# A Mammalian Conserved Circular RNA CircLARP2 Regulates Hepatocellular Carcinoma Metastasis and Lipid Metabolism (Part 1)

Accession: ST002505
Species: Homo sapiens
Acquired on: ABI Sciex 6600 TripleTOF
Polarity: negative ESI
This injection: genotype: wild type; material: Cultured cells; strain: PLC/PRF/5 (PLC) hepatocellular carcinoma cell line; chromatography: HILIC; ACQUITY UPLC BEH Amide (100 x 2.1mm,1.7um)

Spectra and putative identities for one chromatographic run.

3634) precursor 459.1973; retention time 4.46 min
88.0401 51 (C3H6NO2-), 142.0533 5, 146.0841 10, 187.0430 5, 217.0456 5, 218.1026 100, 240.0852 8 (C9H15NNaO5-), 247.0653 5 (C6H15O10-), 348.1130 6, 459.1959 26 (C18H32N2NaO10- precursor)
Interpretation: The ion is C18H32N2NaO10-. Another ion of the same compound would help confirm this. Confidence 0.96.

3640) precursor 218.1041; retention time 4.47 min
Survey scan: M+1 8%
41.9980 11 (CNO- cyanate), 44.0140 36 (CH2NO- (C8H14O4 lost)), 59.0139 10 (C2H3O2- acetate or sugar cross-ring ion), 71.0164 7, 71.0507 75 (C4H7O- (piece *C(C)(C)CO)), 72.0098 3 (C2H2NO2- (C7H14O3 lost)), 88.0400 100 (C3H6NO2- (C6H10O3 lost)), 99.0446 28 (C5H7O2- (C4H9NO3 lost)), 116.0711 10 (C5H10NO2- (C4H6O3 lost)), 146.0822 54 (C6H12NO3- (piece *NC(=O)C(O)C(C)(C)CO))
Interpretation: [M-H]-, C9H17NO5, O=C(O)CCNC(=O)C(O)C(C)(C)CO, pantothenic acid [level 2]. Class: Organic oxygen compounds > Organooxygen compounds. Possibly an in-source product of 3634.

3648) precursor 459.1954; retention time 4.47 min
88.0427 34, 142.0481 4, 145.0295 4 (C9H5O2-), 146.0856 8, 187.0428 4, 218.1045 100 (C9H16NO5-), 240.0850 10 (C9H15NNaO5-), 247.0651 12 (C6H15O10-), 348.1179 7, 449.1520 4
Interpretation: The ion is C18H32N2NaO10-. Another ion of the same compound would help confirm this. Confidence 0.98.

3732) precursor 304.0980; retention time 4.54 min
46.9966 80 (CH3S-), 70.0311 60 (C3H4NO-), 96.0113 40 (CH6NO2S-), 99.0530 40, 99.0656 40, 113.0363 40 (C4H5N2O2- (C7H13NO3S lost)), 114.0214 100, 130.0843 40, 131.0493 40 (C9H7O- (C2H11N3O4S lost)), 141.0685 40
Interpretation: The ion is C11H18N3O5S-. Likely class: Carboxylic acids and derivatives. Confidence 1.00.

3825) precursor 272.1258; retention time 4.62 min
58.0250 13, 58.0325 13, 59.0160 13, 61.9876 13, 87.0580 25, 88.0401 100 (C3H6NO2- (C8H12N2O3 lost)), 115.0922 25, 128.0363 25 (C5H6NO3- (C6H12N2O2 lost)), 130.0859 25, 186.1235 38 (C8H16N3O2- (C3H2O3 lost))
Interpretation: The ion is C11H18N3O5-. Confidence 0.98.

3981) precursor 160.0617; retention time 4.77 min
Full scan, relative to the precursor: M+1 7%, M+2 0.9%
41.0041 82 (C2HO- (C4H9NO3 lost)), 59.0149 100 (C2H3O2- (C4H7NO2 lost)), 60.0176 58, 61.9886 33, 62.0163 6, 73.0304 12 (C3H5O2- (C3H5NO2 lost)), 74.0232 30, 74.0305 18, 82.0275 6, 128.0361 34 (C5H6NO3- (CH4O lost))
Interpretation: The ion is C6H10NO4-. Confidence 0.98.

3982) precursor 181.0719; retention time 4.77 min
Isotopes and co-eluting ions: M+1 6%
41.0032 5 (C2HO- (C4H12O5 lost)), 43.0194 13 (C2H3O- (C4H10O5 lost)), 55.0187 9 (C3H3O- (C3H10O5 lost)), 59.0138 67 (C2H3O2- (C4H10O4 lost)), 71.0152 100 (C3H3O2- (C3H10O4 lost)), 73.0304 17 (C3H5O2- (C3H8O4 lost)), 83.0129 10 (C4H3O2- (C2H10O4 lost)), 85.0285 7 (C4H5O2- (C2H8O4 lost)), 89.0236 13 (C3H5O3- (C3H8O3 lost)), 101.0247 9 (C4H5O3- (C2H8O3 lost))
Interpretation: Level 3: C6H14O6 | [M-H]- | Mannitol or isomer | OCC(O)C(O)C(O)C(O)CO. Belongs to Organooxygen compounds.

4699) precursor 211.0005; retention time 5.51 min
78.9592 100 (O3P- (C5H8O4 lost)), 96.9692 12 (H2O4P- (C5H6O3 lost)), 138.9768 9, 211.0040 4
Interpretation: C5H8O7P-; most likely C5H9O7P as [M-H]-. No structure assigned. Confidence 0.98.

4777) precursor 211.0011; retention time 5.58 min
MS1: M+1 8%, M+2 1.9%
78.9579 100 (O3P- (C5H8O4 lost)), 88.0413 38, 96.9705 14 (H2O4P- (C5H6O3 lost)), 138.9800 9 (C2H4O5P- (C3H4O2 lost))
Interpretation: C5H8O7P-; most likely C5H9O7P as [M-H]-. No structure assigned. Confidence 0.97.

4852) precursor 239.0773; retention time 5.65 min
55.0218 4, 57.0359 3, 59.0149 100 (C2H3O2- (C6H12O6 lost)), 71.0163 26, 73.0292 5 (C3H5O2- (C5H10O6 lost)), 83.0141 3, 85.0285 9 (C4H5O2- (C4H10O6 lost)), 88.0413 3, 89.0263 31, 101.0233 5 (C4H5O3- (C4H10O5 lost))
Interpretation: The ion is C8H15O8-. Confidence 0.99.
Structure candidates for C8H16O8 [M-H]-, most likely first: 2-(2,2-dihydroxyethoxy)-6-(hydroxymethyl)oxane-3,4,5-triol, OCC1OC(OCC(O)O)C(O)C(O)C1O 0.11; glycero-galacto-Octulose, OCC(O)C1OC(O)(CO)C(O)C(O)C1O 0.06; 2-(1,2-dihydroxyethoxy)-6-(hydroxymethyl)oxane-3,4,5-triol, OCC(O)OC1OC(CO)C(O)C(O)C1O 0.05; 6-(1,2,3-trihydroxypropyl)oxane-2,3,4,5-tetrol, OCC(O)C(O)C1OC(O)C(O)C(O)C1O 0.04; something else 0.74

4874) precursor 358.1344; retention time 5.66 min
59.0138 24 (C2H3O2-), 71.0163 18, 74.0280 13, 88.0399 84 (C3H6NO2-), 89.0236 100 (C3H5O3-), 101.0261 12, 113.0257 9 (C5H5O3-), 118.0518 51 (C4H8NO3-), 119.0340 17 (C4H7O4-), 149.0452 27 (C5H9O5-)
Interpretation: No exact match. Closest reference: Trehalose, OCC1OC(OC2OC(CO)C(O)C(O)C2O)C(O)C(O)C1O ([M-H]- 341.1089), shifted by +17.0265 (+H3N). Ion formula C12H24NO11-. Most simply ammonia added, most simply the ammonium adduct of the same compound, position undetermined. The formula is firmer than the structure.

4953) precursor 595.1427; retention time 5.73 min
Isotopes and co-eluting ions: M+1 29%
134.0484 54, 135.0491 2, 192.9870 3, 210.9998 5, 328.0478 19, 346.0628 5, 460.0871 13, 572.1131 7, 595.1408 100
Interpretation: The ion is C20H24N10O10P-. Likely class: Purine nucleotides. Confidence 0.99.

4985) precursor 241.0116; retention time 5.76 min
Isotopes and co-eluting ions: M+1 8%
62.9649 3, 78.9604 100 (O3P- (C6H10O5 lost)), 96.9692 9 (H2O4P- (C6H8O4 lost)), 120.9690 26 (C2H2O4P- (C4H8O4 lost)), 131.0781 3
Interpretation: C6H10O8P-; most likely C6H11O8P as [M-H]-. No structure assigned. Confidence 0.97.
Structure candidates for C6H11O8P [M-H]-, most likely first: O=P1(O)OC2OC(C(O)CO)C(O)C2O1 0.16; Inositol cyclic phosphate, O=P1(O)OC2C(O)C(O)C(O)C(O)C2O1 0.10; O=P1(O)OC2OC(CO)C(O)C(O)C2O1 0.06; something else 0.68

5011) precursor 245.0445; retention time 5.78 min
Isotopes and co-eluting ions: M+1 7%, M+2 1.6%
78.9592 100 (O3P- (C6H14O5 lost)), 96.9705 7 (H2O4P- (C6H12O4 lost)), 100.0217 8, 144.0496 4, 152.9978 41, 171.0060 21 (C3H8O6P- (C3H6O2 lost))
Interpretation: The ion is C6H14O8P-. Confidence 1.00.

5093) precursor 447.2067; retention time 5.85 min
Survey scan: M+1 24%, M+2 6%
99.0558 3, 113.0378 11, 130.0875 100 (C6H12NO2-), 183.1146 4 (C9H15N2O2-), 196.0718 9 (C8H10N3O3-), 207.0487 5, 210.0764 7 (C10H12NO4-), 227.1063 19, 327.1656 29, 447.2097 5 (C18H31N4O9- precursor)
Interpretation: C18H31N4O9-; most likely C18H32N4O9 as [M-H]-. No structure assigned. Confidence 0.96.
Structure candidates for C18H32N4O9 [M-H]-, most likely first: CC(=O)NC1C(NC(=O)CC(N)C(=O)NC(CC(C)C)C(=O)O)OC(CO)C(O)C1O (in silico) 0.09; CCC(C)C(NC(=O)C(N)CC(=O)NC1OC(CO)C(O)C(O)C1NC(C)=O)C(=O)O (in silico) 0.04; something else 0.87

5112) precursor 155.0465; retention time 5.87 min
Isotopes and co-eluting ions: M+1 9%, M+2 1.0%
40.0230 9, 45.0012 9, 59.0160 35, 66.0319 13, 66.0388 13, 72.9921 22 (C2HO3- (C4H6N2 lost)), 72.9993 18, 81.0455 64 (C4H5N2- (C2H2O3 lost)), 93.0469 100 (C5H5N2- (CH2O3 lost)), 109.0446 59
Interpretation: The ion is C6H7N2O3-. Likely class: Azoles. Confidence 1.00.

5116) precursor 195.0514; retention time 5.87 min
43.0223 6, 44.9993 6 (CHO2- (C5H10O5 lost)), 47.0149 6 (CH3O2- (C5H8O5 lost)), 55.0188 6 (C3H3O- (C3H8O6 lost)), 57.0009 6, 59.0139 68 (C2H3O2- (C4H8O5 lost)), 71.0152 13 (C3H3O2- (C3H8O5 lost)), 74.0245 13, 75.0082 100 (C2H3O3- (C4H8O4 lost)), 99.0097 13 (C4H3O3- (C2H8O4 lost))
Interpretation: Level 3: C6H12O7 | [M-H]- | Gluconic acid or isomer | OC(CO)C(O)C(O)C(O)C(=O)O. Compound class: Organooxygen compounds.

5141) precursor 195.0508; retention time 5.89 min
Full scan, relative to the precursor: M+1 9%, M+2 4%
43.0213 5, 45.0011 5, 56.9988 11, 57.0338 11 (C3H5O- (C3H6O6 lost)), 59.0160 83, 71.0140 13 (C3H3O2- (C3H8O5 lost)), 75.0094 100 (C2H3O3- (C4H8O4 lost)), 85.0337 8, 89.0250 8 (C3H5O3- (C3H6O4 lost)), 99.0040 8
Interpretation: Tentative: Gluconic acid (C6H12O7, [M-H]-), O=C(O)C(O)C(O)C(O)C(O)CO, or a close isomer. Belongs to Organic oxygen compounds > Organooxygen compounds.

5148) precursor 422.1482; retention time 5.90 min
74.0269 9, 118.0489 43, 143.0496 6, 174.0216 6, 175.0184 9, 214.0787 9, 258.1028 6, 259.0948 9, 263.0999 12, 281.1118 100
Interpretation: No annotation.

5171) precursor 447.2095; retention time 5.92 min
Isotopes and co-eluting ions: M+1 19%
113.0332 22, 130.0858 100, 183.1107 6 (C4H15N4O4-), 196.0757 14, 227.1041 24 (C10H15N2O4-), 327.1704 35, 447.2035 8
Interpretation: C18H31N4O9-; most likely C18H32N4O9 as [M-H]-. No structure assigned. Confidence 0.97.
Structure candidates for C18H32N4O9 [M-H]-, most likely first: CC(=O)NC1C(NC(=O)CC(N)C(=O)NC(CC(C)C)C(=O)O)OC(CO)C(O)C1O (in silico) 0.09; CCC(C)C(NC(=O)C(N)CC(=O)NC1OC(CO)C(O)C(O)C1NC(C)=O)C(=O)O (in silico) 0.04; something else 0.87

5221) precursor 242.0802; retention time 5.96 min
59.0149 14 (C2H3O2- (C5H14NO4P lost)), 74.0269 14, 78.9579 100 (O3P- (C7H17NO3 lost)), 96.9705 7 (H2O4P- (C7H15NO2 lost)), 148.0315 7, 152.9961 14 (C3H6O5P- (C4H11NO lost)), 168.0404 21, 168.0514 7, 171.0042 14
Interpretation: The ion is C7H17NO6P-. Likely class: Organic phosphoric acids and derivatives. Confidence 1.00.

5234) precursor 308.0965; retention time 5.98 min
74.0233 9, 87.0095 100 (C3H3O3-), 89.0238 9 (C3H5O3-), 98.0613 19 (C5H8NO-), 118.0444 9, 128.0363 9 (C5H6NO3- (C6H12O6 lost)), 140.0307 9, 145.0651 19 (C10H9O- (CH9NO8 lost)), 170.0447 19 (C7H8NO4- (C4H10O5 lost)), 189.0507 9
Interpretation: C11H18NO9-; most likely C11H19NO9 as [M-H]-. No structure assigned. Confidence 0.92.
Structure candidates for C11H19NO9 [M-H]-, most likely first: N-acetylneuraminate, CC(=O)NC1C(O)CC(O)(C(=O)O)OC1C(O)C(O)CO 0.30; Aceneuramic acid, CC(=O)NC(C(O)CC(=O)C(=O)O)C(O)C(O)C(O)CO 0.15; 3-acetyl-5-amino-4,6,7,8,9-pentahydroxy-2-oxononanoic acid, CC(=O)C(C(=O)C(=O)O)C(O)C(N)C(O)C(O)C(O)CO 0.09; NC(CCC(=O)O)C(=O)OC(C=O)C(O)C(O)C(O)CO 0.06; something else 0.40

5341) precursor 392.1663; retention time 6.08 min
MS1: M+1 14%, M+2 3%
54.0351 3, 59.0150 12 (C2H3O2-), 72.0468 5 (C3H6NO-), 89.0264 6, 100.0400 32 (C4H6NO2-), 101.0234 5 (C4H5O3-), 119.0327 7, 127.0904 13, 171.0778 100 (C7H11N2O3-), 392.1660 5 (C15H26N3O9- precursor)
Interpretation: C15H26N3O9-; most likely C15H27N3O9 as [M-H]-. No structure assigned. Likely class: Organooxygen compounds. Confidence 0.99.
Structure candidates for C15H27N3O9 [M-H]-, most likely first: CC(=O)NC1C(OC(C)C(N)C(=O)NC(C)C(=O)O)OC(CO)C(O)C1O (in silico) 0.09; CC(=O)NC1C(OC(C)C(NC(=O)C(C)N)C(=O)O)OC(CO)C(O)C1O (in silico) 0.05; something else 0.86

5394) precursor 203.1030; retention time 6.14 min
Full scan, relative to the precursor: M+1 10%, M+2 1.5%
41.9998 5 (CNO- (C7H15NO3 lost)), 58.0261 5, 61.9876 100, 72.0122 5, 74.0233 11, 84.0442 5 (C4H6NO- (C4H9NO3 lost)), 86.0605 5 (C4H8NO- (C4H7NO3 lost)), 102.0584 5, 139.0895 11, 161.1028 11
Interpretation: The ion is C8H15N2O4-. Likely class: Carboxylic acids and derivatives. Confidence 0.97.

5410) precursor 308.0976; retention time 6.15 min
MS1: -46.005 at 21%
43.0195 4, 59.0128 7 (C2H3O2-), 74.0293 4, 87.0108 100, 98.0626 30, 128.0363 7 (C5H6NO3- (C6H12O6 lost)), 154.0530 7, 170.0465 11 (C7H8NO4- (C4H10O5 lost)), 207.0690 7, 299.0712 7
Interpretation: The ion is C11H18NO9-. Likely class: Organooxygen compounds. Confidence 1.00.

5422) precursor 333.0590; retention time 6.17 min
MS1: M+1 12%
74.0233 4, 78.9592 76 (O3P-), 96.9692 12 (H2O4P-), 148.0213 4, 152.9841 4, 165.0413 4 (C5H9O6- (C4H9O5P lost)), 171.0061 100 (C3H8O6P- (C6H10O5 lost)), 188.9425 4, 315.0548 4
Interpretation: C9H18O11P-; most likely C9H19O11P as [M-H]-. No structure assigned. Confidence 0.91.
Structure candidates for C9H19O11P [M-H]-, most likely first: Glycerylphosphoinositol, O=P(O)(OCC(O)CO)OC1C(O)C(O)C(O)C(O)C1O 0.10; O=P(O)(OCC(O)CO)OC1OC(CO)C(O)C(O)C1O 0.03; something else 0.87

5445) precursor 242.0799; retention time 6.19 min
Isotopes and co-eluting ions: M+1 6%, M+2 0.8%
78.9592 100 (O3P- (C7H17NO3 lost)), 152.9944 5, 168.0404 15
Interpretation: The ion is C7H17NO6P-. Likely class: Organic phosphoric acids and derivatives. Confidence 1.00.

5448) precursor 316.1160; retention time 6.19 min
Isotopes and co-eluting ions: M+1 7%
59.0128 65 (C2H3O2-), 78.9604 44 (O3P- metaphosphate), 152.9979 25, 168.0441 75 (C4H11NO4P- (C6H12O4 lost)), 171.0042 8, 242.0790 100 (C7H17NO6P- (piece *[N+](C)(C)CCOP(=O)([O-])OCC(O)CO))
Interpretation: Glycero-3-phosphocholine, C[N+](C)(C)CCOP(=O)([O-])OCC(O)CO; C8H20NO6P, [M+CH3COO]-. No standard was run. Likely class: Glycerophospholipids. Confidence 0.99.
Structure candidates for C8H20NO6P [M+CH3COO]-, most likely first: Glycero-3-phosphocholine, C[N+](C)(C)CCOP(=O)([O-])OCC(O)CO 0.99; something else 0.01

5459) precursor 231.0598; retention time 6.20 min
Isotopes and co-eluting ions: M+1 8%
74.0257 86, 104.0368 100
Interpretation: No annotation.

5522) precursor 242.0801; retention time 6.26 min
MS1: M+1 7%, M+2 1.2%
78.9604 100 (O3P- (C7H17NO3 lost)), 96.9719 3, 152.9978 9, 168.0477 14
Interpretation: C7H17NO6P-; most likely C7H18NO6P as [M-H]-. No structure assigned. Confidence 0.96.
Structure candidates for C7H18NO6P [M-H]-, most likely first: CN(C)CCOP(=O)(O)OCC(O)CO 0.30; NCCCCOP(=O)(O)OCC(O)CO (in silico) 0.03; something else 0.67
